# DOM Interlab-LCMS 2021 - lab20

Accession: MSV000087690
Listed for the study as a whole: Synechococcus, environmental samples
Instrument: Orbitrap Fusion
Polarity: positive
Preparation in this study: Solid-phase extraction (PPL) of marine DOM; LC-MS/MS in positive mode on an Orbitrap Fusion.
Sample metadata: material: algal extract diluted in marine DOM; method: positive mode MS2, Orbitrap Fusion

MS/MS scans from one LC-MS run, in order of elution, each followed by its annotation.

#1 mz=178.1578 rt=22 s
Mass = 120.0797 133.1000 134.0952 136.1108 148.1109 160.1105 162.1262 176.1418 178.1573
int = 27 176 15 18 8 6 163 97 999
ann = [C8H10N+ (loss of C4H10)] [C10H13+ (loss of C2H7N)] [C9H12N+ (loss of C3H8)] [C9H14N+ (loss of C3H6)] [C10H14N+ (loss of C2H6)] - [C11H16N+ (loss of CH4)] - [C12H20N+ (precursor)]
What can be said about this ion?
Ion C12H20N+, likely [M+H]+ of C12H19N; structure open. Likely class: Benzene and substituted derivatives. (p = 0.98).
Chance of each structure for C12H19N [M+H]+: 31% 2,6-Diisopropylaniline, CC(C)c1cccc(C(C)C)c1N; 69% not listed

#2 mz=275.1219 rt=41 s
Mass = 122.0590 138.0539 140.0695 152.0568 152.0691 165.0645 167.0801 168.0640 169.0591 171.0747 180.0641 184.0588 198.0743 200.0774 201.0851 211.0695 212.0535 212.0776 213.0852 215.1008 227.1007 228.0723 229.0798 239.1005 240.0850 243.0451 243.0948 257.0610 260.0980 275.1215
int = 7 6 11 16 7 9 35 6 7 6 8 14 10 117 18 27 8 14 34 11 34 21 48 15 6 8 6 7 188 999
ann = - - [C7H10NO2+] - - [C8H9N2O2+] [C8H11N2O2+] - - - [C9H10NO3+ (loss of C2H9NO3)] [C8H10NO4+ (loss of C3H9NO2)] [C9H12NO4+ (loss of C2H7NO2)] [C8H12N2O4+•] [C8H13N2O4+ (loss of C3H6O2)] [C9H11N2O4+ (loss of C2H8O2)] [C9H10NO5+ (loss of C2H9NO)] - [C9H13N2O4+ (loss of C2H6O2)] [C9H15N2O4+ (loss of C2H4O2)] [C10H15N2O4+ (loss of CH4O2)] [C9H12N2O5+•] [C9H13N2O5+ (loss of C2H6O)] [C11H15N2O4+ (loss of 2 H2O)] - - - - [C10H16N2O6+•] [C11H19N2O6+ (precursor)]
Identity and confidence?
Ion C11H19N2O6+, likely [M+H]+ of C11H18N2O6; structure open. (p = 0.99)

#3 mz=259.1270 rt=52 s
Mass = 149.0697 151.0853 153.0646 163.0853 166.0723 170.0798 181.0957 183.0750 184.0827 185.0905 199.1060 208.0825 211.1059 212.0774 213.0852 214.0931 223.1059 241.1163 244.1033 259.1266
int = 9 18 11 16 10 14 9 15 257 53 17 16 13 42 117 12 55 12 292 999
ann = - [C8H11N2O+] - [C9H11N2O+ (loss of C2H8O4)] - [C8H12NO3+ (loss of C3H7NO2)] - [C8H11N2O3+ (loss of C3H8O2)] [C8H12N2O3+•] [C8H13N2O3+ (loss of C3H6O2)] [C9H15N2O3+ (loss of C2H4O2)] - [C10H15N2O3+ (loss of CH4O2)] [C9H12N2O4+•] [C9H13N2O4+ (loss of C2H6O)] - [C11H15N2O3+ (loss of 2 H2O)] [C11H17N2O4+ (loss of H2O)] [C10H16N2O5+•] [C11H19N2O5+ (precursor)]
Identity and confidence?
The ion is C11H19N2O5+. (p = 1.00)

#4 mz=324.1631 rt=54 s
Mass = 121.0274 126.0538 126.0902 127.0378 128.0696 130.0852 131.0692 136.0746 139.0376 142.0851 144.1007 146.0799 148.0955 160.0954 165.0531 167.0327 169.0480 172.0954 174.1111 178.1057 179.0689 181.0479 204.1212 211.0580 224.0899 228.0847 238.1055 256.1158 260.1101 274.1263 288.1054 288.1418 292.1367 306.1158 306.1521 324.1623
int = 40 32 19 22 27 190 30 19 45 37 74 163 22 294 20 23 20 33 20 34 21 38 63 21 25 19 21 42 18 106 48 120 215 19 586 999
ann = [C7H5O2+] [C6H8NO2+] - - [C6H10NO2+] [C6H12NO2+] [C6H11O3+] - [C7H7O3+] [C7H12NO2+] [C7H14NO2+] [C6H12NO3+] - [C7H14NO3+] - - - [C8H14NO3+] - [C7H16NO4+] - - [C9H18NO4+] - [C11H14NO4+] - - [C12H18NO5+ (loss of CH8O3)] - [C12H20NO6+ (loss of CH6O2)] - [C13H22NO6+ (loss of 2 H2O)] [C12H22NO7+ (loss of CH4O)] - [C13H24NO7+ (loss of H2O)] [C13H26NO8+ (precursor)]
What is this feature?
Ion C13H26NO8+, likely [M+H]+ of C13H25NO8; structure open. (p = 0.90)

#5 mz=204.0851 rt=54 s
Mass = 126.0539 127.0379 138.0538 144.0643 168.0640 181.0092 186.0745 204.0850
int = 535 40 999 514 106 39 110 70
ann = [C6H8NO2+ (loss of C2H6O3)] [C6H7O3+ (loss of C2H7NO2)] [C7H8NO2+ (loss of CH6O3)] [C6H10NO3+ (loss of C2H4O2)] [C8H10NO3+ (loss of 2 H2O)] - [C8H12NO4+ (loss of H2O)] [C8H14NO5+ (precursor)]
What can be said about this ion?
[M+H-H2O]+, C8H15NO6, CC(O)=NC1C(O)OC(CO)C(O)C1O, N-acetylglucosamine [level 2] Could also be N-Acetyl-D-Mannosamine (CC(=O)NC(C=O)C(O)C(O)C(O)CO). Belongs to Organooxygen compounds.

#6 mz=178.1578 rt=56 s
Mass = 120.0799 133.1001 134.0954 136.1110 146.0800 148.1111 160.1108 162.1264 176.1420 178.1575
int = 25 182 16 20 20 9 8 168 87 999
ann = [C8H10N+ (loss of C4H10)] [C10H13+ (loss of C2H7N)] [C9H12N+ (loss of C3H8)] [C9H14N+ (loss of C3H6)] - [C10H14N+ (loss of C2H6)] - [C11H16N+ (loss of CH4)] - [C12H20N+ (precursor)]
Best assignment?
Ion C12H20N+, likely [M+H]+ of C12H19N; structure open. Likely class: Benzene and substituted derivatives. (p = 0.98).
Chance of each structure for C12H19N [M+H]+: 31% 2,6-Diisopropylaniline, CC(C)c1cccc(C(C)C)c1N; 69% not listed

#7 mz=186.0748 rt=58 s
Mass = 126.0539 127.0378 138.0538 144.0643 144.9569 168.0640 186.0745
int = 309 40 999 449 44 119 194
ann = [C6H8NO2+ (loss of C2H4O2)] - [C7H8NO2+ (loss of CH4O2)] [C6H10NO3+ (loss of C2H2O)] - [C8H10NO3+ (loss of H2O)] [C8H12NO4+ (precursor)]
Best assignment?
The ion is C8H12NO4+. Likely class: Organooxygen compounds. May be an in-source fragment. (p = 1.00)

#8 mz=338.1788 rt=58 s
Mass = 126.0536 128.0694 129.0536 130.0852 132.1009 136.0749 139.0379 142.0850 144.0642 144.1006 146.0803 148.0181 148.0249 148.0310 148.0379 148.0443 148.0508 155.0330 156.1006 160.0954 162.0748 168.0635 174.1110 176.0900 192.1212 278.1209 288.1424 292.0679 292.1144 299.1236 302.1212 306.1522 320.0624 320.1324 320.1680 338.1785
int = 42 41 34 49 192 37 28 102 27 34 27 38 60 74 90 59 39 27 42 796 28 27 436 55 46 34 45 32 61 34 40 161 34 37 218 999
ann = [C6H8NO2+] [C6H10NO2+] [C6H9O3+] [C6H12NO2+] [C6H14NO2+] [C8H10NO+] - [C7H12NO2+] - [C7H14NO2+] - - - - [C8H6NO2+] - - - [C8H14NO2+] [C7H14NO3+] - - [C8H16NO3+] [C7H14NO4+] [C8H18NO4+] [C11H20NO7+ (loss of C3H8O)] [C13H22NO6+ (loss of CH6O2)] - - - - [C13H24NO7+ (loss of CH4O)] - - [C14H26NO7+ (loss of H2O)] [C14H28NO8+ (precursor)]
Best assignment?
The ion is C14H28NO8+. (p = 0.97)

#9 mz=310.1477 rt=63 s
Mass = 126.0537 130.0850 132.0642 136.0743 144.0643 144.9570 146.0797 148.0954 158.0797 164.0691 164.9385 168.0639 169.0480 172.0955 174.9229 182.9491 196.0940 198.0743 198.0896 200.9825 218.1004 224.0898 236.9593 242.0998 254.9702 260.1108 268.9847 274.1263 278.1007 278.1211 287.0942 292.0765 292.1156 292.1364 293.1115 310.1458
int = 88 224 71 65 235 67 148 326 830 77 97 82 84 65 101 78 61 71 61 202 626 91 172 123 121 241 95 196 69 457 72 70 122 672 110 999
ann = [C6H8NO2+] [C6H12NO2+] [C5H10NO3+] [C8H10NO+] [C6H10NO3+] - [C6H12NO3+] [C6H14NO3+] [C7H12NO3+] [C9H10NO2+] - [C8H10NO3+] [C8H9O4+] [C8H14NO3+] - - - [C9H12NO4+] - - [C9H16NO5+ (loss of C3H8O3)] [C11H14NO4+ (loss of CH10O4)] - [C11H16NO5+ (loss of CH8O3)] - [C11H18NO6+ (loss of CH6O2)] - [C12H20NO6+ (loss of 2 H2O)] - [C11H20NO7+ (loss of CH4O)] - - - [C12H22NO7+ (loss of H2O)] - [C12H24NO8+ (precursor)]
What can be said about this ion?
Ion C12H24NO8+, likely [M+H]+ of C12H23NO8; structure open. (p = 0.95)

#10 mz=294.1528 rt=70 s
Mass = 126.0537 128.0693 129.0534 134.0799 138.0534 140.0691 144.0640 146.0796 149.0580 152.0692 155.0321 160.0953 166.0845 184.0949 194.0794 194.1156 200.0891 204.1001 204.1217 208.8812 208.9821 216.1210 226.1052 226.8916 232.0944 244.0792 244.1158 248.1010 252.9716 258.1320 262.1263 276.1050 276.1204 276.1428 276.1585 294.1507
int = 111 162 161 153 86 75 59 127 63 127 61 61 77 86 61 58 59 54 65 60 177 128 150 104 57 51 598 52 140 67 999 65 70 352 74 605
ann = [C6H8NO2+] [C6H10NO2+] [C6H9O3+] [C5H12NO3+] [C7H8NO2+] [C7H10NO2+] [C6H10NO3+] [C6H12NO3+] [C9H9O2+] [C8H10NO2+] [C7H7O4+] [C7H14NO3+] [C9H12NO2+] [C9H14NO3+] [C10H12NO3+] [C11H16NO2+] [C9H14NO4+ (loss of C3H10O3)] [C12H14NO2+ (loss of H10O5)] [C9H18NO4+ (loss of C3H6O3)] - - [C10H18NO4+ (loss of C2H6O3)] [C11H16NO4+ (loss of CH8O3)] - - - [C11H18NO5+ (loss of CH6O2)] - - [C12H20NO5+ (loss of 2 H2O)] [C11H20NO6+ (loss of CH4O)] - - - - [C12H24NO7+ (precursor)]
Which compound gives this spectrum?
Ion C12H24NO7+, likely [M+H]+ of C12H23NO7; structure open. (p = 0.97)

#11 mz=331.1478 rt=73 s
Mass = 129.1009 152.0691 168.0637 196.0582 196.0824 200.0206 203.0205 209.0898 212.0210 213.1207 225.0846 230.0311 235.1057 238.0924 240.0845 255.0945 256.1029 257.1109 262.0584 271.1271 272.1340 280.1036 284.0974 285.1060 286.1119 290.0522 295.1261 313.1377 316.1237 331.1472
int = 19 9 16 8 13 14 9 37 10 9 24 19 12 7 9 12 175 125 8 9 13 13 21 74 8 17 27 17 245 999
ann = [C6H13N2O+] - [C8H10NO3+] - - - - [C10H13N2O3+] - - [C10H13N2O4+] - [C12H15N2O3+ (loss of C2H8O4)] - - [C11H15N2O5+ (loss of C3H8O2)] [C11H16N2O5+•] [C11H17N2O5+ (loss of C3H6O2)] - - - - - [C12H17N2O6+ (loss of C2H6O)] - - [C14H19N2O5+ (loss of 2 H2O)] - [C13H20N2O7+•] [C14H23N2O7+ (precursor)]
Best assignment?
Ion C14H23N2O7+, likely [M+H]+ of C14H22N2O7; structure open. Likely class: Carboxylic acids and derivatives. (p = 0.98)

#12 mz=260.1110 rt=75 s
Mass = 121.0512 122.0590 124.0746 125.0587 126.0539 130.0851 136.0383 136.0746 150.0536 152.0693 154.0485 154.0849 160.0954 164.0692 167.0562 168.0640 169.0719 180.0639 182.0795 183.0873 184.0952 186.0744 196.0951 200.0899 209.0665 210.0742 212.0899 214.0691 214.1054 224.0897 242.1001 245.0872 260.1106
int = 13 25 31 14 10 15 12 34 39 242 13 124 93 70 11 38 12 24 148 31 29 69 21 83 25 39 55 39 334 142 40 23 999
ann = - [C7H8NO+] [C7H10NO+] [C7H9O2+] - [C6H12NO2+] - [C8H10NO+] [C8H8NO2+] [C8H10NO2+] - [C8H12NO2+] [C7H14NO3+] [C9H10NO2+ (loss of C2H8O4)] - [C8H10NO3+ (loss of C3H8O3)] - [C9H10NO3+ (loss of C2H8O3)] [C9H12NO3+ (loss of C2H6O3)] - [C9H14NO3+ (loss of C2H4O3)] [C8H12NO4+ (loss of C3H6O2)] [C10H14NO3+ (loss of CH2O2 + H2O)] [C9H14NO4+ (loss of C2H4O2)] - [C10H12NO4+ (loss of CH6O2)] [C10H14NO4+ (loss of CH4O2)] [C9H12NO5+ (loss of C2H6O)] [C10H16NO4+ (loss of CH2O2)] [C11H14NO4+ (loss of 2 H2O)] [C11H16NO5+ (loss of H2O)] - [C11H18NO6+ (precursor)]
What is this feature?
Ion C11H18NO6+, likely [M+H]+ of C11H17NO6; structure open. Likely class: Carboxylic acids and derivatives. (p = 0.96)

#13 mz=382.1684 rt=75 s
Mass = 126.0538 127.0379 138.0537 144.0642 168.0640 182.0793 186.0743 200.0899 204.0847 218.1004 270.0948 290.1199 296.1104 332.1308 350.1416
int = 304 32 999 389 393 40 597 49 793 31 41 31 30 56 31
ann = [C6H8NO2+] - [C7H8NO2+] [C6H10NO3+] [C8H10NO3+] [C9H12NO3+] [C8H12NO4+] [C9H14NO4+] [C8H14NO5+] - [C12H16NO6+] - - [C14H22NO8+ (loss of CH6O2)] -
What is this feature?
Ion C15H28NO10+, likely [M+H]+ of C15H27NO10; structure open. (p = 0.97)

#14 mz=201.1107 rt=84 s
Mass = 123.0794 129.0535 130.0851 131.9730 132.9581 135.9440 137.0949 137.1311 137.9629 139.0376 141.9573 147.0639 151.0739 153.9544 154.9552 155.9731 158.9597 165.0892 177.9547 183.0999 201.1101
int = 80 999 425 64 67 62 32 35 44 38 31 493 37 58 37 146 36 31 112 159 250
ann = [C8H11O+ (loss of C2H6O3)] [C6H9O3+ (loss of C4H8O)] - - - - - - - - - [C6H11O4+ (loss of C4H6)] - - - - - - - [C10H15O3+ (loss of H2O)] [C10H17O4+ (precursor)]
Best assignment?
The ion is C10H17O4+. (p = 0.97)

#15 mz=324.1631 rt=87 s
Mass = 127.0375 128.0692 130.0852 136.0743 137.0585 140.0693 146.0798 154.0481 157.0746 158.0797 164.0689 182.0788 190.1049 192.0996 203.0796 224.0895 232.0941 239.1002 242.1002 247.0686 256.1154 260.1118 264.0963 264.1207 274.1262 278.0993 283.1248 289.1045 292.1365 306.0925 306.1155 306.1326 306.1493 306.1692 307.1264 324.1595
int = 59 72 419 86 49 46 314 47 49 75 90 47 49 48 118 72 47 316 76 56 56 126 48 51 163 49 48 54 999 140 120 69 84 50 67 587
ann = [C6H7O3+] [C6H10NO2+] [C6H12NO2+] [C8H10NO+] [C8H9O2+] [C7H10NO2+] [C6H12NO3+] [C7H8NO3+] - [C7H12NO3+] [C9H10NO2+] - [C8H16NO4+] [C11H14NO2+] - [C11H14NO4+] - - [C11H16NO5+ (loss of C2H10O3)] - [C12H18NO5+ (loss of CH8O3)] - - - [C12H20NO6+ (loss of CH6O2)] - - - [C12H22NO7+ (loss of CH4O)] - - - - - - [C13H26NO8+ (precursor)]
Which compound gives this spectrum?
Ion C13H26NO8+, likely [M+H]+ of C13H25NO8; structure open. Likely class: Organooxygen compounds. (p = 0.92)

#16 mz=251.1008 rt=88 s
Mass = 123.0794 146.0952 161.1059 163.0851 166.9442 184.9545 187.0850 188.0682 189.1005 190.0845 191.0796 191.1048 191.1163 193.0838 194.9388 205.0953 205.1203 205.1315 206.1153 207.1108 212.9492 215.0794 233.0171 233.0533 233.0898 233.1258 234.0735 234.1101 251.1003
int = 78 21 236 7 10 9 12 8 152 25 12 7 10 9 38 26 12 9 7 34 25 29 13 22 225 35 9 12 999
ann = [C8H11O+] [C10H12N+] [C10H13N2+ (loss of C2H2O4)] - - - [C11H11N2O+ (loss of CH2O2 + H2O)] - [C11H13N2O+ (loss of CH2O3)] [C11H12NO2+ (loss of CH3NO2)] [C10H11N2O2+ (loss of C2H4O2)] - - - - [C11H13N2O2+ (loss of CH2O2)] - - - [C11H15N2O2+ (loss of CO2)] - [C12H11N2O2+ (loss of 2 H2O)] - - [C12H13N2O3+ (loss of H2O)] - - - [C12H15N2O4+ (precursor)]
What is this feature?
The ion is C12H15N2O4+. (p = 1.00)

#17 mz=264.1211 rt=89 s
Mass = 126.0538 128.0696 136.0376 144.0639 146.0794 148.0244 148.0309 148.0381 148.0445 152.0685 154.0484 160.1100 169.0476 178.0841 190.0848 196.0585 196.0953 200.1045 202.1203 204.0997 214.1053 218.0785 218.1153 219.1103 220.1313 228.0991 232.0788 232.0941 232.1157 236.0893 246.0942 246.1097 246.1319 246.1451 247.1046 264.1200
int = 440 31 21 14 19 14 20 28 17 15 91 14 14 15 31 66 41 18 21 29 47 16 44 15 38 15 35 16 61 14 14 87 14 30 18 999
ann = [C6H8NO2+] [C6H10NO2+] [C7H6NO2+] - [C6H12NO3+] - - [C8H6NO2+] - - [C7H8NO3+] - - - [C11H12NO2+ (loss of C3H6O2)] [C9H10NO4+ (loss of C5H8)] [C10H14NO3+ (loss of C4H4O)] [C13H14NO+ (loss of CH2O2 + H2O)] [C13H16NO+ (loss of CH2O3)] [C12H14NO2+ (loss of C2H4O2)] [C10H16NO4+ (loss of C4H2)] - [C13H16NO2+ (loss of CH2O2)] - [C13H18NO2+ (loss of CO2)] - - - - - - [C14H16NO3+ (loss of H2O)] - - - [C14H18NO4+ (precursor)]
Annotation?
The ion is C14H18NO4+. (p = 0.99)

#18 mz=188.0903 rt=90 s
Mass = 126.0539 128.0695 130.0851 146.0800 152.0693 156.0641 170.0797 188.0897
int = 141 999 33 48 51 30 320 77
ann = [C6H8NO2+ (loss of C2H6O2)] [C6H10NO2+ (loss of C2H4O2)] - [C6H12NO3+ (loss of C2H2O)] [C8H10NO2+ (loss of 2 H2O)] - [C8H12NO3+ (loss of H2O)] [C8H14NO4+ (precursor)]
Annotation?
The ion is C8H14NO4+. (p = 1.00)
